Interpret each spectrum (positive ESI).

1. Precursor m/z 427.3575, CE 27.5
55.055  0.18 [C4H7+]
67.055  0.27 [C5H7+]
69.071  0.35 [C5H9+]
79.055  0.18 [C6H7+]
81.071  0.64 [C6H9+]
83.086  0.21 [C6H11+]
91.055  0.19 [C7H7+]
93.070  0.55 [C7H9+]
95.086  1.00 [C7H11+]
105.070  0.36 [C8H9+]
107.086  0.74 [C8H11+]
109.102  0.54 [C8H13+]
119.086  0.40 [C9H11+]
121.102  0.69 [C9H13+]
123.117  0.29 [C9H15+]
133.101  0.37 [C10H13+]
135.117  0.34 [C10H15+]
145.101  0.24 [C11H13+]
147.117  0.26 [C11H15+]
149.133  0.46 [C11H17+]
163.148  0.36 [C12H19+]
175.148  0.20 [C13H19+]
177.164  0.45 [C13H21+]
189.164  0.33 [C14H21+]
191.180  0.26 [C14H23+]
203.180  0.49 [C15H23+]
409.347  0.28 [C29H45O+ (loss of H2O)]
427.356  0.75 [precursor]
What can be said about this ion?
The ion is C29H47O2+. Likely class: Prenol lipids.

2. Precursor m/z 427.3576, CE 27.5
67.055  0.09 [C5H7+]
69.071  0.09 [C5H9+]
79.055  0.08 [C6H7+]
81.071  0.18 [C6H9+]
93.071  0.17 [C7H9+]
95.086  0.30 [C7H11+]
97.029  0.07
105.071  0.09 [C8H9+]
107.086  0.21 [C8H11+]
109.102  0.17 [C8H13+]
119.086  0.25 [C9H11+]
121.102  0.16 [C9H13+]
123.117  0.09 [C9H15+]
133.101  0.10 [C10H13+]
135.081  0.08 [C9H11O+]
135.117  0.18 [C10H15+]
145.101  0.08 [C11H13+]
147.117  0.08 [C11H15+]
149.132  0.09 [C11H17+]
159.117  0.08 [C12H15+]
161.133  0.07 [C12H17+]
163.148  0.09 [C12H19+]
187.148  0.06 [C14H19+]
191.179  0.10 [C14H23+]
205.159  0.10 [C14H21O+]
219.175  0.07 [C15H23O+]
409.347  0.13 [C29H45O+ (loss of H2O)]
427.357  1.00 [precursor]
Best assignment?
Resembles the [M+H-H2O]+ spectrum of Dipterocarpol (CC(C)=CCCC(C)(O)C1CCC2(C)C1CCC1C3(C)CCC(=O)C(C)(C)C3CCC12C, m/z 425.3778); the precursor differs by +O -CH2. That gives C29H47O2+. The formula is firmer than the structure.

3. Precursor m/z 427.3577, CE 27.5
67.055  0.10 [C5H7+]
69.071  0.13 [C5H9+]
81.071  0.25 [C6H9+]
91.055  0.11 [C7H7+]
93.071  0.23 [C7H9+]
95.086  0.48 [C7H11+]
105.070  0.25 [C8H9+]
107.086  0.38 [C8H11+]
109.102  0.27 [C8H13+]
119.086  0.26 [C9H11+]
121.101  0.35 [C9H13+]
133.101  0.22 [C10H13+]
135.117  0.22 [C10H15+]
145.101  0.12 [C11H13+]
147.117  0.26 [C11H15+]
149.133  0.16 [C11H17+]
161.133  0.13 [C12H17+]
163.148  0.19 [C12H19+]
175.148  0.17 [C13H19+]
177.164  0.19 [C13H21+]
187.148  0.13 [C14H19+]
189.164  0.11 [C14H21+]
191.180  0.12 [C14H23+]
203.180  1.00 [C15H23+]
205.159  0.24 [C14H21O+]
223.169  0.20
409.347  0.14 [C29H45O+ (loss of H2O)]
427.356  0.12 [precursor]
Best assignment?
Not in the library, but it fragments like Allobetulin (CC1(C)CCC23CCC4(C)C(CCC5C6(C)CCC(O)C(C)(C)C6CCC54C)C2C1OC3) offset by -16.0313 = -CH4. That gives C29H46O2 ([M+H]+). Treat the relationship as a lead only.

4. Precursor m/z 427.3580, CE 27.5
67.055  0.07 [C5H7+]
69.071  0.13 [C5H9+]
81.071  0.21 [C6H9+]
83.086  0.07 [C6H11+]
93.071  0.14 [C7H9+]
95.086  0.23 [C7H11+]
105.070  0.11 [C8H9+]
107.086  0.26 [C8H11+]
109.102  0.21 [C8H13+]
119.086  0.13 [C9H11+]
121.101  0.17 [C9H13+]
123.117  0.08 [C9H15+]
133.101  0.13 [C10H13+]
135.081  0.06 [C9H11O+]
135.117  0.16 [C10H15+]
137.096  0.27 [C9H13O+]
145.102  0.09 [C11H13+]
147.117  0.08 [C11H15+]
149.133  0.11 [C11H17+]
161.133  0.07 [C12H17+]
163.149  0.06 [C12H19+]
173.133  0.06 [C13H17+]
177.164  0.07 [C13H21+]
187.149  0.08 [C14H19+]
189.164  0.08 [C14H21+]
205.159  0.19 [C14H21O+]
409.345  0.15
427.358  1.00 [precursor]
Identity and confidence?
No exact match. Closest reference: Dipterocarpol, CC(C)=CCCC(C)(O)C1CCC2(C)C1CCC1C3(C)CCC(=O)C(C)(C)C3CCC12C ([M+H-H2O]+ 425.3778), shifted by +1.9793 (+O -CH2). Ion formula C29H47O2+.

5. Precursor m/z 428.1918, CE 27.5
91.055  0.19 [C7H7+]
95.049  0.03
119.049  0.14 [C8H7O+]
121.065  0.03
137.060  1.00 [C8H9O2+]
151.039  0.07 [C8H7O3+]
151.076  0.02
165.055  0.21 [C9H9O3+]
179.070  0.02
225.076  0.05 [C11H13O5+]
239.092  0.04
What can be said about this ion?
Ion C20H30NO9+, likely [M+NH4]+ of C20H26O9; structure open. Likely class: Phenols.
Structure candidates for C20H26O9 [M+NH4]+, most likely first: COC(=O)C1=COC(C)C(C(O)OC)C1CC(=O)OCCc1ccc(O)c(O)c1, p=0.44 | not listed, p=0.56

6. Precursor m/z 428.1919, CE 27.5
91.055  0.17 [C7H7+]
95.050  0.02
103.055  0.04
107.050  0.02
119.049  0.11 [C8H7O+]
121.065  0.07 [C8H9O+]
137.060  1.00 [C8H9O2+]
151.039  0.04
165.055  0.12 [C9H9O3+]
225.075  0.02
236.092  0.03
385.161  0.02
Best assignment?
Ion C20H30NO9+, likely [M+NH4]+ of C20H26O9; structure open. Likely class: Phenols.
Structure candidates for C20H26O9 [M+NH4]+, most likely first: COC(=O)C1=COC(C)C(C(O)OC)C1CC(=O)OCCc1ccc(O)c(O)c1, p=0.44 | not listed, p=0.56

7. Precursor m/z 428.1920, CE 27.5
91.055  0.16 [C7H7+]
119.050  0.12 [C8H7O+]
137.060  1.00 [C8H9O2+]
151.039  0.02
165.055  0.13 [C9H9O3+]
225.076  0.03
361.128  0.03
What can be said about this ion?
Ion C20H30NO9+, likely [M+NH4]+ of C20H26O9; structure open. Likely class: Phenols.
Structure candidates for C20H26O9 [M+NH4]+, most likely first: COC(=O)C1=COC(C)C(C(O)OC)C1CC(=O)OCCc1ccc(O)c(O)c1, p=0.44 | not listed, p=0.56

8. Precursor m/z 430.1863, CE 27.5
87.045  0.43 [C4H7O2+]
93.070  0.02
121.065  0.14 [C8H9O+]
150.055  0.05 [C8H8NO2+]
164.071  0.61 [C9H10NO2+]
236.092  0.04 [C12H14NO4+]
250.108  1.00 [C13H16NO4+]
251.114  0.02
356.149  0.14 [C20H22NO5+ (loss of C3H6O2)]
430.185  0.03 [precursor]
What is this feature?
Ion formula probably C23H28NO7+. Likely class: Benzene and substituted derivatives.

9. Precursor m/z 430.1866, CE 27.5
87.045  0.43 [C4H7O2+]
91.055  0.02
103.055  0.02
121.065  0.16 [C8H9O+]
150.055  0.05 [C8H8NO2+]
164.071  0.61 [C9H10NO2+]
236.093  0.04 [C12H14NO4+]
250.108  1.00 [C13H16NO4+]
251.114  0.03
356.149  0.12 [C20H22NO5+ (loss of C3H6O2)]
430.184  0.03 [precursor]
What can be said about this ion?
Ion formula probably C23H28NO7+.

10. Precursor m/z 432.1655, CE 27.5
73.029  0.02 [C3H5O2+]
79.055  0.03 [C6H7+]
91.055  0.07 [C7H7+]
93.071  0.09 [C7H9+]
103.055  0.08 [C8H7+]
121.065  0.40 [C8H9O+]
130.065  0.03 [C9H8N+]
146.060  0.07 [C9H8NO+]
178.086  0.09 [C10H12NO2+]
188.071  0.04 [C11H10NO2+]
190.087  0.04 [C11H12NO2+]
216.066  0.05 [C12H10NO3+]
218.082  0.06 [C12H12NO3+]
220.097  0.09 [C12H14NO3+]
222.112  0.05 [C12H16NO3+]
234.076  0.07 [C12H12NO4+]
248.092  0.16 [C13H14NO4+]
250.108  0.40 [C13H16NO4+]
252.088  0.03 [C12H14NO5+]
262.072  0.02 [C13H12NO5+]
266.101  0.03
268.118  0.07 [C13H18NO5+]
276.087  0.06 [C14H14NO5+]
294.097  0.37 [C14H16NO6+]
372.145  0.08 [C20H22NO6+ (loss of C2H4O2)]
400.140  0.03 [C21H22NO7+ (loss of CH4O)]
404.172  0.05 [C21H26NO7+ (loss of CO)]
432.166  1.00 [precursor]
What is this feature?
The ion is C22H26NO8+.

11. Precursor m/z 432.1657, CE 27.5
53.040  0.03 [C4H5+]
81.071  0.02
91.055  0.12 [C7H7+]
93.071  0.14 [C7H9+]
95.050  0.03 [C6H7O+]
103.055  0.12 [C8H7+]
105.045  0.01
117.058  0.02
118.065  0.03 [C8H8N+]
121.065  0.55 [C8H9O+]
146.060  0.10 [C9H8NO+]
178.087  0.13 [C10H12NO2+]
188.071  0.02
190.087  0.03 [C11H12NO2+]
216.066  0.04 [C12H10NO3+]
218.081  0.08 [C12H12NO3+]
234.076  0.08 [C12H12NO4+]
236.092  0.02
244.061  0.03 [C13H10NO4+]
248.092  0.14 [C13H14NO4+]
250.108  0.60 [C13H16NO4+]
252.087  0.01
262.071  0.04 [C13H12NO5+]
268.118  0.08 [C13H18NO5+]
276.087  0.08 [C14H14NO5+]
294.097  0.50 [C14H16NO6+]
414.155  0.01
432.166  1.00 [precursor]
Best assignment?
The ion is C22H26NO8+.

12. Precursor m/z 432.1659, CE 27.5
91.055  0.02
93.070  0.02
121.065  0.17 [C8H9O+]
164.071  0.11 [C9H10NO2+]
176.071  0.03
190.086  0.26 [C11H12NO2+]
204.066  0.12 [C11H10NO3+]
208.061  0.02
222.076  0.25 [C11H12NO4+]
234.076  0.03
238.071  0.09 [C11H12NO5+]
252.087  1.00 [C12H14NO5+]
358.128  0.14 [C19H20NO6+ (loss of C3H6O2)]
What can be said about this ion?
Ion formula probably C22H26NO8+.

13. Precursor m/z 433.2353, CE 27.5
55.055  0.11 [C4H7+]
57.034  0.10 [C3H5O+]
67.055  0.50 [C5H7+]
69.071  0.11 [C5H9+]
79.055  0.28 [C6H7+]
81.071  0.52 [C6H9+]
91.055  0.15 [C7H7+]
93.070  0.39 [C7H9+]
95.086  0.44 [C7H11+]
98.985  0.67 [H4O4P+]
105.070  0.12 [C8H9+]
107.086  0.24 [C8H11+]
109.102  0.22 [C8H13+]
119.086  0.09 [C9H11+]
121.102  0.20 [C9H13+]
123.117  0.08 [C9H15+]
131.086  0.12 [C10H11+]
133.101  0.10 [C10H13+]
135.117  0.15 [C10H15+]
145.102  0.09 [C11H13+]
149.133  0.11 [C11H17+]
155.011  0.11 [C3H8O5P+]
163.149  0.07 [C12H19+]
173.022  0.14 [C3H10O6P+]
243.211  0.15 [C18H27+]
261.221  0.49 [C18H29O+]
317.248  0.07
335.258  1.00 [C21H35O3+ (loss of H3PO4)]
Which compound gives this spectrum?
Ion C21H38O7P+, likely [M+H]+ of C21H37O7P; structure open. Likely class: Glycerophospholipids.

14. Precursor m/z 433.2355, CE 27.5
55.055  0.10 [C4H7+]
57.034  0.09 [C3H5O+]
67.055  0.39 [C5H7+]
79.055  0.31 [C6H7+]
81.071  0.52 [C6H9+]
91.055  0.17 [C7H7+]
93.071  0.39 [C7H9+]
95.086  0.49 [C7H11+]
98.985  1.00 [H4O4P+]
105.070  0.19 [C8H9+]
107.086  0.31 [C8H11+]
109.102  0.26 [C8H13+]
119.086  0.21 [C9H11+]
121.101  0.24 [C9H13+]
131.086  0.18 [C10H11+]
133.101  0.11 [C10H13+]
135.117  0.19 [C10H15+]
145.101  0.12 [C11H13+]
147.117  0.10 [C11H15+]
149.133  0.13 [C11H17+]
155.010  0.26 [C3H8O5P+]
159.117  0.12 [C12H15+]
173.021  0.16 [C3H10O6P+]
173.133  0.11 [C13H17+]
243.211  0.19 [C18H27+]
261.222  0.67 [C18H29O+]
335.258  0.57 [C21H35O3+ (loss of H3PO4)]
415.225  0.14 [C21H36O6P+ (loss of H2O)]
What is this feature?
Ion C21H38O7P+, likely [M+H]+ of C21H37O7P; structure open. Likely class: Glycerophospholipids.

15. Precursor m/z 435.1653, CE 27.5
91.055  0.06 [C7H7+]
93.071  0.08 [C7H9+]
95.050  0.02
103.055  0.07 [C8H7+]
121.065  1.00 [C8H9O+]
195.065  0.03
237.076  0.02
Best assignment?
Ion C22H27O9+, likely [M+H]+ of C22H26O9; structure open.

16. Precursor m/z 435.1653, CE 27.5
91.055  0.06 [C7H7+]
93.070  0.09 [C7H9+]
103.055  0.07 [C8H7+]
121.065  1.00 [C8H9O+]
181.050  0.08 [C9H9O4+]
223.060  0.06 [C11H11O5+]
Annotation?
Ion C22H27O9+, likely [M+H]+ of C22H26O9; structure open.

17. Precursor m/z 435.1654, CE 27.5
53.040  0.02
91.055  0.06 [C7H7+]
93.071  0.09 [C7H9+]
103.055  0.08 [C8H7+]
121.065  1.00 [C8H9O+]
181.050  0.06 [C9H9O4+]
223.060  0.05 [C11H11O5+]
What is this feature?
Ion C22H27O9+, likely [M+H]+ of C22H26O9; structure open.

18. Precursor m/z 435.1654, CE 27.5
53.039  0.02
91.055  0.08 [C7H7+]
93.071  0.10 [C7H9+]
95.050  0.02
103.055  0.09 [C8H7+]
121.065  1.00 [C8H9O+]
192.102  0.03
Identity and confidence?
Ion C22H27O9+, likely [M+H]+ of C22H26O9; structure open.

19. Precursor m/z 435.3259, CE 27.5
67.055  0.13 [C5H7+]
69.071  0.11 [C5H9+]
81.071  0.16 [C6H9+]
91.055  0.10 [C7H7+]
93.070  0.16 [C7H9+]
95.086  0.36 [C7H11+]
105.070  0.21 [C8H9+]
107.086  0.25 [C8H11+]
109.102  0.13 [C8H13+]
119.086  0.37 [C9H11+]
121.101  0.18 [C9H13+]
131.086  0.14 [C10H11+]
133.101  0.19 [C10H13+]
135.117  0.12 [C10H15+]
145.101  0.21 [C11H13+]
147.117  0.14 [C11H15+]
157.101  0.09 [C12H13+]
159.117  0.19 [C12H15+]
161.132  0.10 [C12H17+]
171.117  0.09 [C13H15+]
173.133  0.10 [C13H17+]
175.148  0.10 [C13H19+]
187.148  0.12 [C14H19+]
189.164  0.18 [C14H21+]
199.148  0.10 [C15H19+]
201.164  0.26 [C15H21+]
389.320  0.19 [C29H41+ (loss of CH2O2)]
435.326  1.00 [precursor]
Annotation?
The ion is C30H43O2+. Likely class: Prenol lipids.

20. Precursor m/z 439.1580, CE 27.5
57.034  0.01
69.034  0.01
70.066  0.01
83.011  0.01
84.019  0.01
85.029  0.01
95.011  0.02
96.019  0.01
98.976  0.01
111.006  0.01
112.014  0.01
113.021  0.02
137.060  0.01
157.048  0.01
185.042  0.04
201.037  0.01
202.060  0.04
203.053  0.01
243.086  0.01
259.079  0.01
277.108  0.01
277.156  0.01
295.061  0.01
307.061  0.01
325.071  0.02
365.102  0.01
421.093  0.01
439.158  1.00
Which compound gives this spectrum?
Unassigned.

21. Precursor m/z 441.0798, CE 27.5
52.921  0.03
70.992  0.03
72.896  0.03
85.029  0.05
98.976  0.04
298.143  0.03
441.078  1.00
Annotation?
No confident match or formula.

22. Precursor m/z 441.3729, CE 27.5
67.055  0.21 [C5H7+]
81.071  0.41 [C6H9+]
93.070  0.40 [C7H9+]
95.086  0.88 [C7H11+]
105.070  0.34 [C8H9+]
107.086  0.62 [C8H11+]
109.102  0.52 [C8H13+]
119.086  0.50 [C9H11+]
121.101  0.49 [C9H13+]
123.117  0.19 [C9H15+]
133.101  0.33 [C10H13+]
135.117  0.43 [C10H15+]
145.101  0.23 [C11H13+]
147.117  0.29 [C11H15+]
149.133  0.28 [C11H17+]
159.117  0.25 [C12H15+]
161.133  0.37 [C12H17+]
163.148  0.28 [C12H19+]
175.148  0.27 [C13H19+]
187.148  0.17 [C14H19+]
189.164  0.27 [C14H21+]
191.180  0.65 [C14H23+]
201.164  0.21 [C15H21+]
203.180  0.24 [C15H23+]
215.180  0.31 [C16H23+]
233.190  0.25 [C16H25O+]
423.362  0.85 [C30H47O+ (loss of H2O)]
441.374  1.00 [precursor]
Identity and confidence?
Ion C30H49O2+, likely [M+H]+ of C30H48O2; structure open. Likely class: Prenol lipids.
Structure candidates, most likely first: Soyaspongenol C, CC1(C)C=CC2(C)CCC3(C)C(=CCC4C5(C)CCC(O)C(C)(CO)C5CCC43C)C2C1 as [M+H]+, p=0.28 | soyasapogenol B, CC1(C)CC(O)C2(C)CCC3(C)C(=CCC4C5(C)CCC(O)C(C)(CO)C5CCC43C)C2C1 as [M+H-H2O]+, p=0.08 | CC1C(=O)CCC2C1(C)CCC1C2(C)CCC2(C)C3CC(C)(CO)CCC3(CO)CCC12C as [M+H-H2O]+, p=0.03 | not listed, p=0.61

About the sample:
Species named by the depositors: Osmanthus fragrans
Acquired on: Q Exactive
Dataset: Reference metabolome of Osmanthus fragrans, several tissues, redundant spectra removed
